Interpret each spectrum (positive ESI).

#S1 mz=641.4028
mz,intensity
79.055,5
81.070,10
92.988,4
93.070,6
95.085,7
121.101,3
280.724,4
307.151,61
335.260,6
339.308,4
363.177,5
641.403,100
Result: C36H58NaO8+; most likely C36H58O8 as [M+Na]+. No structure assigned. (p = 0.93). Observed at 11.6 min.
Assigned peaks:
- 79.055 C6H7+
- 81.070 C6H9+
- 93.070 C7H9+
- 95.085 C7H11+
- 307.151 C15H24NaO5+
- 363.177 C18H28NaO6+
- 641.403 C36H58NaO8+ (precursor)

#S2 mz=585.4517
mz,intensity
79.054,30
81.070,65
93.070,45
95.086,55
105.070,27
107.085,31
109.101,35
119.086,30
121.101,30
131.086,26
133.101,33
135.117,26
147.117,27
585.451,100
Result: The ion is C37H61O5+. (p = 0.96). Observed at 11.6 min.
Assigned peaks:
- 79.054 C6H7+
- 81.070 C6H9+
- 93.070 C7H9+
- 95.086 C7H11+
- 105.070 C8H9+
- 107.085 C8H11+
- 109.101 C8H13+
- 119.086 C9H11+
- 131.086 C10H11+
- 133.101 C10H13+
- 135.117 C10H15+
- 147.117 C11H15+
- 585.451 C37H61O5+ (precursor)

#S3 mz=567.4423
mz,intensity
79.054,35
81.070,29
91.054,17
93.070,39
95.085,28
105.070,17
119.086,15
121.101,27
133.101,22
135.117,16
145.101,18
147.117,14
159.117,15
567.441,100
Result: The ion is C37H59O4+. (p = 0.99). Observed at 11.6 min.
Assigned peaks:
- 79.054 C6H7+
- 81.070 C6H9+
- 91.054 C7H7+
- 93.070 C7H9+
- 95.085 C7H11+
- 105.070 C8H9+
- 119.086 C9H11+
- 133.101 C10H13+
- 135.117 C10H15+
- 145.101 C11H13+
- 147.117 C11H15+
- 159.117 C12H15+
- 567.441 C37H59O4+ (precursor)

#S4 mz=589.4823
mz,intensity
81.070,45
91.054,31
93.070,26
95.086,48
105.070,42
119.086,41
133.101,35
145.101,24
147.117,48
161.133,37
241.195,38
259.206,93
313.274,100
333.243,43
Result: C37H65O5+; most likely C37H64O5 as [M+H]+. No structure assigned. Likely class: Glycerolipids. (p = 0.92). Observed at 11.6 min.
Assigned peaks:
- 81.070 C6H9+
- 91.054 C7H7+
- 93.070 C7H9+
- 95.086 C7H11+
- 105.070 C8H9+
- 119.086 C9H11+
- 133.101 C10H13+
- 145.101 C11H13+
- 147.117 C11H15+
- 161.133 C12H17+
- 241.195 C18H25+
- 259.206 C18H27O+
- 313.274 C19H37O3+
- 333.243 C21H33O3+

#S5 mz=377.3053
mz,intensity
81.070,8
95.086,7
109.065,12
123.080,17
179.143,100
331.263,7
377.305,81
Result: The ion is C24H41O3+. (p = 0.99). Observed at 11.7 min.
Assigned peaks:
- 81.070 C6H9+
- 95.086 C7H11+
- 109.065 C7H9O+
- 123.080 C8H11O+
- 179.143 C12H19O+
- 331.263 C22H35O2+ (loss of C2H6O)
- 377.305 C24H41O3+ (precursor)

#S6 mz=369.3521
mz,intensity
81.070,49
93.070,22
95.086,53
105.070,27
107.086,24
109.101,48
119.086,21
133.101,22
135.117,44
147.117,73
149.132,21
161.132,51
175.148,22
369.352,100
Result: The ion is C27H45+. (p = 1.00). Observed at 11.7 min.
Assigned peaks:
- 81.070 C6H9+
- 93.070 C7H9+
- 95.086 C7H11+
- 105.070 C8H9+
- 107.086 C8H11+
- 109.101 C8H13+
- 119.086 C9H11+
- 133.101 C10H13+
- 135.117 C10H15+
- 147.117 C11H15+
- 149.132 C11H17+
- 161.132 C12H17+
- 175.148 C13H19+
- 369.352 C27H45+ (precursor)

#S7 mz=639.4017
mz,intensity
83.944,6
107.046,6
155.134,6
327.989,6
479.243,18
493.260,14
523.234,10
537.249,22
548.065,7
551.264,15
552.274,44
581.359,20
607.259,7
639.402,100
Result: No annotation. Observed at 11.8 min.

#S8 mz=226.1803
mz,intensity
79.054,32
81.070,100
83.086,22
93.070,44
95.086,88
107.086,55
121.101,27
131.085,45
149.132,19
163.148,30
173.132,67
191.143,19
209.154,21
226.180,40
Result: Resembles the [M+H-H2O]+ spectrum of Brassylic acid (O=C(O)CCCCCCCCCCCC(=O)O, m/z 227.1642); the precursor differs by +HN -O. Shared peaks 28, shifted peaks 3. That gives C13H24NO2+. Probably O replaced by NH (such as acid to amide); the site is not known. The link is tentative. Observed at 11.9 min.
Assigned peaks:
- 79.054 C6H7+
- 81.070 C6H9+
- 83.086 C6H11+
- 93.070 C7H9+
- 95.086 C7H11+
- 107.086 C8H11+
- 131.085 C10H11+ (loss of C3H13NO2)
- 149.132 C11H17+ (loss of C2H7NO2)
- 163.148 C12H19+ (loss of CH5NO2)
- 173.132 C13H17+ (loss of 2 H2O + NH3)
- 191.143 C13H19O+ (loss of H2O + NH3)
- 209.154 C13H21O2+ (loss of NH3)
- 226.180 C13H24NO2+ (precursor)

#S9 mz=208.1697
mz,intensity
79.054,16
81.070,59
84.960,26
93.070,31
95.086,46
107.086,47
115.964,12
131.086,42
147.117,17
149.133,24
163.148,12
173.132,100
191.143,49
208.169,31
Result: The ion is C13H22NO+. (p = 0.99). Observed at 11.9 min.
Assigned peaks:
- 79.054 C6H7+
- 81.070 C6H9+
- 93.070 C7H9+
- 95.086 C7H11+
- 107.086 C8H11+
- 131.086 C10H11+ (loss of C3H11NO)
- 147.117 C11H15+ (loss of C2H7NO)
- 149.133 C11H17+ (loss of C2H5NO)
- 163.148 C12H19+ (loss of CH3NO)
- 173.132 C13H17+ (loss of H2O + NH3)
- 191.143 C13H19O+ (loss of NH3)
- 208.169 C13H22NO+ (precursor)

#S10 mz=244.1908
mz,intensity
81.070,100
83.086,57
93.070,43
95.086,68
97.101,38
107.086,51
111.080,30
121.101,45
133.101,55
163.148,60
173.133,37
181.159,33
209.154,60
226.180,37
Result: The ion is C13H26NO3+. (p = 1.00). Observed at 11.9 min.
Assigned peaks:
- 81.070 C6H9+
- 83.086 C6H11+
- 93.070 C7H9+
- 95.086 C7H11+
- 97.101 C7H13+
- 107.086 C8H11+
- 111.080 C7H11O+
- 133.101 C10H13+
- 163.148 C12H19+ (loss of CH7NO3)
- 173.133 C13H17+ (loss of H9NO3)
- 181.159 C12H21O+ (loss of CH5NO2)
- 209.154 C13H21O2+ (loss of H2O + NH3)
- 226.180 C13H24NO2+ (loss of H2O)
Candidates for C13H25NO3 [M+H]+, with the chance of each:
- 13-amino-13-oxotridecanoic acid, NC(=O)CCCCCCCCCCCC(=O)O (in silico), p=0.13
- none of these, p=0.87

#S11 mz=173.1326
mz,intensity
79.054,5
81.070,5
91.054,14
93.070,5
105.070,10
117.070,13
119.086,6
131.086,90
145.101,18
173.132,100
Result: The ion is C13H17+. (p = 0.99). Observed at 11.9 min.
Assigned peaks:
- 79.054 C6H7+ (loss of C7H10)
- 81.070 C6H9+ (loss of C7H8)
- 91.054 C7H7+ (loss of C6H10)
- 93.070 C7H9+ (loss of C6H8)
- 105.070 C8H9+ (loss of C5H8)
- 117.070 C9H9+ (loss of C4H8)
- 119.086 C9H11+ (loss of C4H6)
- 131.086 C10H11+ (loss of C3H6)
- 145.101 C11H13+ (loss of C2H4)
- 173.132 C13H17+ (precursor)

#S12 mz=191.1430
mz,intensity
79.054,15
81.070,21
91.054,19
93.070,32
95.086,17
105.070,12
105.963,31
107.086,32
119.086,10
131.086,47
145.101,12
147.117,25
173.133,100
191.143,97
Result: The ion is C13H19O+. (p = 1.00) Possibly an in-source product of S8. Observed at 11.9 min.
Assigned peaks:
- 79.054 C6H7+
- 81.070 C6H9+
- 91.054 C7H7+
- 93.070 C7H9+ (loss of C6H10O)
- 95.086 C7H11+ (loss of C6H8O)
- 105.070 C8H9+ (loss of C5H10O)
- 107.086 C8H11+ (loss of C5H8O)
- 119.086 C9H11+ (loss of C4H8O)
- 131.086 C10H11+ (loss of C3H8O)
- 145.101 C11H13+ (loss of C2H6O)
- 147.117 C11H15+ (loss of C2H4O)
- 173.133 C13H17+ (loss of H2O)
- 191.143 C13H19O+ (precursor)

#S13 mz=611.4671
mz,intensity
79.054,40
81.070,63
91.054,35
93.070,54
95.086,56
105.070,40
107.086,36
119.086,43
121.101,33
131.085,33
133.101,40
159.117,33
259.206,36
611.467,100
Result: The ion is C39H63O5+. (p = 0.99). Observed at 11.9 min.
Assigned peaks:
- 79.054 C6H7+
- 81.070 C6H9+
- 91.054 C7H7+
- 93.070 C7H9+
- 95.086 C7H11+
- 105.070 C8H9+
- 107.086 C8H11+
- 119.086 C9H11+
- 131.085 C10H11+
- 133.101 C10H13+
- 159.117 C12H15+
- 259.206 C18H27O+
- 611.467 C39H63O5+ (precursor)

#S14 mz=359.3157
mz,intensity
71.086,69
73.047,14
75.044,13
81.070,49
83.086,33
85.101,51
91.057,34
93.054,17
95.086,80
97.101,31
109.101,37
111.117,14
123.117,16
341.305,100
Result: Level 3: C21H42O4 | [M+H]+ | MG 18:0 or isomer. Branching and the place of the chain on the backbone are not determined. Compound class: monoacylglycerol. Observed at 11.9 min.
Assigned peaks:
- 71.086 C5H11+
- 75.044 C3H7O2+
- 81.070 C6H9+
- 83.086 C6H11+
- 85.101 C6H13+
- 95.086 C7H11+
- 97.101 C7H13+
- 109.101 C8H13+
- 111.117 C8H15+
- 123.117 C9H15+
- 341.305 C21H41O3+ (loss of H2O)

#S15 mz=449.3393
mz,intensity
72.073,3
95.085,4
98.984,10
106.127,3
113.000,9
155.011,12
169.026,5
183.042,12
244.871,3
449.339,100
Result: The ion is C29H46NaO2+. Likely class: Prenol lipids. This ion alone may not settle the call. (p = 0.94). Observed at 12.0 min.
Assigned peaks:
- 95.085 C7H11+
- 169.026 C9H6NaO2+
- 183.042 C10H8NaO2+
- 449.339 C29H46NaO2+ (precursor)

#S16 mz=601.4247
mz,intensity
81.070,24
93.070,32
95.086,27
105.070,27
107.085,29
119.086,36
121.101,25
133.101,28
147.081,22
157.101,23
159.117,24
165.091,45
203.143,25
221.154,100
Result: The ion is C40H57O4+. (p = 1.00). Observed at 12.1 min.
Assigned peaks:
- 81.070 C6H9+
- 93.070 C7H9+
- 95.086 C7H11+
- 105.070 C8H9+
- 107.085 C8H11+
- 119.086 C9H11+
- 133.101 C10H13+
- 147.081 C10H11O+
- 157.101 C12H13+
- 159.117 C12H15+
- 165.091 C10H13O2+
- 203.143 C14H19O+
- 221.154 C14H21O2+

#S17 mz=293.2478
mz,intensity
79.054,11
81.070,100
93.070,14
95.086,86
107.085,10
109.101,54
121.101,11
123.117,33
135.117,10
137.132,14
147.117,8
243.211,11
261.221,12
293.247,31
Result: C19H33O2+; most likely C19H32O2 as [M+H]+. No structure assigned. Likely class: Fatty Acyls. (p = 0.93). Observed at 12.2 min.
Assigned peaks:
- 79.054 C6H7+
- 81.070 C6H9+
- 93.070 C7H9+
- 95.086 C7H11+
- 107.085 C8H11+
- 109.101 C8H13+
- 123.117 C9H15+
- 135.117 C10H15+
- 137.132 C10H17+
- 147.117 C11H15+
- 243.211 C18H27+ (loss of CH6O2)
- 261.221 C18H29O+ (loss of CH4O)
- 293.247 C19H33O2+ (precursor)

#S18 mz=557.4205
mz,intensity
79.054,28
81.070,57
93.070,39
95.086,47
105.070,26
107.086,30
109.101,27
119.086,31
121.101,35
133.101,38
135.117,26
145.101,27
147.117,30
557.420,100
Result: The ion is C35H57O5+. (p = 0.91). Observed at 12.3 min.
Assigned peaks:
- 79.054 C6H7+
- 81.070 C6H9+
- 93.070 C7H9+
- 95.086 C7H11+
- 105.070 C8H9+
- 107.086 C8H11+
- 109.101 C8H13+
- 119.086 C9H11+
- 133.101 C10H13+
- 135.117 C10H15+
- 145.101 C11H13+
- 147.117 C11H15+
- 557.420 C35H57O5+ (precursor)

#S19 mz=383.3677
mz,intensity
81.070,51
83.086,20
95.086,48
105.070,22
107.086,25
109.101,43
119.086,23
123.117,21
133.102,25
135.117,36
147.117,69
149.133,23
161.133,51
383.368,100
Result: The ion is C28H47+. Likely class: Steroids and steroid derivatives. (p = 1.00). Observed at 12.3 min.
Assigned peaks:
- 81.070 C6H9+
- 83.086 C6H11+
- 95.086 C7H11+
- 105.070 C8H9+
- 107.086 C8H11+
- 109.101 C8H13+
- 119.086 C9H11+
- 123.117 C9H15+
- 133.102 C10H13+
- 135.117 C10H15+
- 147.117 C11H15+
- 149.133 C11H17+
- 161.133 C12H17+
- 383.368 C28H47+ (precursor)

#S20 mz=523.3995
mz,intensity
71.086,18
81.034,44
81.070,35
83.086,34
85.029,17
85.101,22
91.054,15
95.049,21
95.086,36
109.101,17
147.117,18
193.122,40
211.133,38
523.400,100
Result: The ion is C31H55O6+. (p = 0.93). Observed at 12.3 min.
Assigned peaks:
- 71.086 C5H11+
- 81.034 C5H5O+
- 81.070 C6H9+
- 83.086 C6H11+
- 85.029 C4H5O2+
- 85.101 C6H13+
- 91.054 C7H7+
- 95.049 C6H7O+
- 95.086 C7H11+
- 109.101 C8H13+
- 147.117 C11H15+
- 193.122 C12H17O2+
- 211.133 C12H19O3+
- 523.400 C31H55O6+ (precursor)

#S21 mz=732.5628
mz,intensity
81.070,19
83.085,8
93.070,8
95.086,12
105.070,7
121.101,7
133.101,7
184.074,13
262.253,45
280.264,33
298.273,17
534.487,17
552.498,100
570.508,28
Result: C40H78NO10+; most likely C40H77NO10 as [M+H]+. No structure assigned. Likely class: Sphingolipids. (p = 0.95). Observed at 12.5 min.
Assigned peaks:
- 81.070 C6H9+
- 83.085 C6H11+
- 93.070 C7H9+
- 95.086 C7H11+
- 105.070 C8H9+
- 133.101 C10H13+
- 184.074 C9H12O4+•
- 262.253 C18H32N+
- 280.264 C18H34NO+
- 298.273 C18H36NO2+
- 534.487 C34H64NO3+
- 552.498 C34H66NO4+
- 570.508 C34H68NO5+

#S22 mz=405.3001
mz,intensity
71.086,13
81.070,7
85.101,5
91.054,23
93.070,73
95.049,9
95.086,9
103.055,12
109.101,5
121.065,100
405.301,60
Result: Tentative composition C25H41O4+. (p = 0.77). Observed at 12.6 min.
Assigned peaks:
- 71.086 C5H11+
- 81.070 C6H9+
- 85.101 C6H13+
- 91.054 C7H7+
- 93.070 C7H9+
- 95.049 C6H7O+
- 95.086 C7H11+
- 103.055 C8H7+
- 109.101 C8H13+
- 121.065 C8H9O+
- 405.301 C25H41O4+ (precursor)

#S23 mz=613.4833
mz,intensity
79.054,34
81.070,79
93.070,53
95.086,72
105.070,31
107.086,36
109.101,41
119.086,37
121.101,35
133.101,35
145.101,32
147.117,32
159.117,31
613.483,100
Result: The ion is C39H65O5+. Likely class: Glycerolipids. (p = 1.00). Observed at 12.6 min.
Assigned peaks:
- 79.054 C6H7+
- 81.070 C6H9+
- 93.070 C7H9+
- 95.086 C7H11+
- 105.070 C8H9+
- 107.086 C8H11+
- 109.101 C8H13+
- 119.086 C9H11+
- 133.101 C10H13+
- 145.101 C11H13+
- 147.117 C11H15+
- 159.117 C12H15+
- 613.483 C39H65O5+ (precursor)

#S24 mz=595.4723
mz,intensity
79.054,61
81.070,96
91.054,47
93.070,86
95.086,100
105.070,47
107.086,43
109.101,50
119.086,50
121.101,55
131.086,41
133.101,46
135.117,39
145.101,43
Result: The ion is C39H63O4+. (p = 1.00). Observed at 12.6 min.
Assigned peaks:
- 79.054 C6H7+
- 81.070 C6H9+
- 91.054 C7H7+
- 93.070 C7H9+
- 95.086 C7H11+
- 105.070 C8H9+
- 107.086 C8H11+
- 109.101 C8H13+
- 119.086 C9H11+
- 131.086 C10H11+
- 133.101 C10H13+
- 135.117 C10H15+
- 145.101 C11H13+

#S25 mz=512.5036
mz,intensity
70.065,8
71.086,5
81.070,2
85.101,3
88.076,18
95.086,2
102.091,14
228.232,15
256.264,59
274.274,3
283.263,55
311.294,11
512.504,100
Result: The ion is C32H66NO3+. (p = 0.99). Observed at 12.6 min.
Assigned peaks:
- 70.065 C4H8N+
- 71.086 C5H11+
- 81.070 C6H9+
- 85.101 C6H13+
- 88.076 C4H10NO+
- 95.086 C7H11+
- 102.091 C5H12NO+
- 228.232 C14H30NO+
- 256.264 C16H34NO+
- 274.274 C16H36NO2+
- 283.263 C18H35O2+
- 311.294 C20H39O2+
- 512.504 C32H66NO3+ (precursor)

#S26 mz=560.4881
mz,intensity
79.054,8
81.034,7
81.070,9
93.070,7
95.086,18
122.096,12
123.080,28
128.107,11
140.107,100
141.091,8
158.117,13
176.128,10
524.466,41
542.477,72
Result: C32H66NO6+ fits the precursor and fragments; [M+H]+ of C32H65NO6. Structure not assigned. Observed at 12.6 min.
Assigned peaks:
- 79.054 C6H7+
- 81.034 C5H5O+
- 81.070 C6H9+
- 93.070 C7H9+
- 95.086 C7H11+
- 122.096 C8H12N+
- 123.080 C8H11O+
- 128.107 C7H14NO+
- 140.107 C8H14NO+
- 141.091 C8H13O2+
- 158.117 C8H16NO2+
- 176.128 C8H18NO3+
- 524.466 C32H62NO4+ (loss of 2 H2O)
- 542.477 C32H64NO5+ (loss of H2O)

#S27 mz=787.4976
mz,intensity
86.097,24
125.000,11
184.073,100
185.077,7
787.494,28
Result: No confident match or formula. Observed at 12.6 min.

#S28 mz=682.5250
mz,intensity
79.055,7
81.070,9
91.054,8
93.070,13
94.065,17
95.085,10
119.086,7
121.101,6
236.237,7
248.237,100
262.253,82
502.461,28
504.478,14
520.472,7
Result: Lipid HexCer 33:3;O2 (C39H71NO8, [M+H]+); chains and positions are not fixed. (p = 0.93). Observed at 12.6 min.
Assigned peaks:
- 79.055 C6H7+
- 81.070 C6H9+
- 91.054 C7H7+
- 93.070 C7H9+
- 94.065 C6H8N+
- 95.085 C7H11+
- 119.086 C9H11+
- 236.237 C16H30N+
- 248.237 C17H30N+
- 262.253 C18H32N+
- 502.461 C33H60NO2+
- 504.478 C33H62NO2+
- 520.472 C33H62NO3+

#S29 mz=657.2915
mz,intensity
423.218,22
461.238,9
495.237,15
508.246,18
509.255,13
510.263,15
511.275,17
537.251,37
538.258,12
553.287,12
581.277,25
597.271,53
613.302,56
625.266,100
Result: C36H41N4O8+; most likely C36H40N4O8 as [M+H]+. No structure assigned. Likely class: Tetrapyrroles and derivatives. (p = 0.92). Observed at 12.6 min.
Assigned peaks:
- 423.218 C27H27N4O+
- 538.258 C34H36NO5+
- 581.277 C34H37N4O5+ (loss of C2H4O3)
- 597.271 C34H37N4O6+ (loss of C2H4O2)
- 613.302 C35H41N4O6+ (loss of CO2)
- 625.266 C35H37N4O7+ (loss of CH4O)

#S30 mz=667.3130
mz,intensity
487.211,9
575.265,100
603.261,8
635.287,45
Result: C38H43N4O7+; most likely C38H42N4O7 as [M+H]+. No structure assigned. Likely class: Tetrapyrroles and derivatives. (p = 0.91). Observed at 12.7 min.
Assigned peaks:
- 487.211 C30H31O6+
- 575.265 C35H35N4O4+ (loss of C3H8O3)
- 603.261 C36H35N4O5+ (loss of C2H8O2)
- 635.287 C37H39N4O6+ (loss of CH4O)

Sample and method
Listed for the study as a whole: Homo sapiens, Solanum lycopersicum
MS platform: Q Exactive
Extract: 70/30 methanol/water, SPE
Method: C18-polar chromatography, positive mode, Q Exactive
Group: mixture percent fecal 1_fecal 2_tomato_serum: 0_0_75_25
Material: mixture of extracts
Data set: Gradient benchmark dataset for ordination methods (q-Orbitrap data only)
Tags: non-targeted LC-MS/MS, metabolomics, Benchmarking dataset, Gradient benchmarking dataset
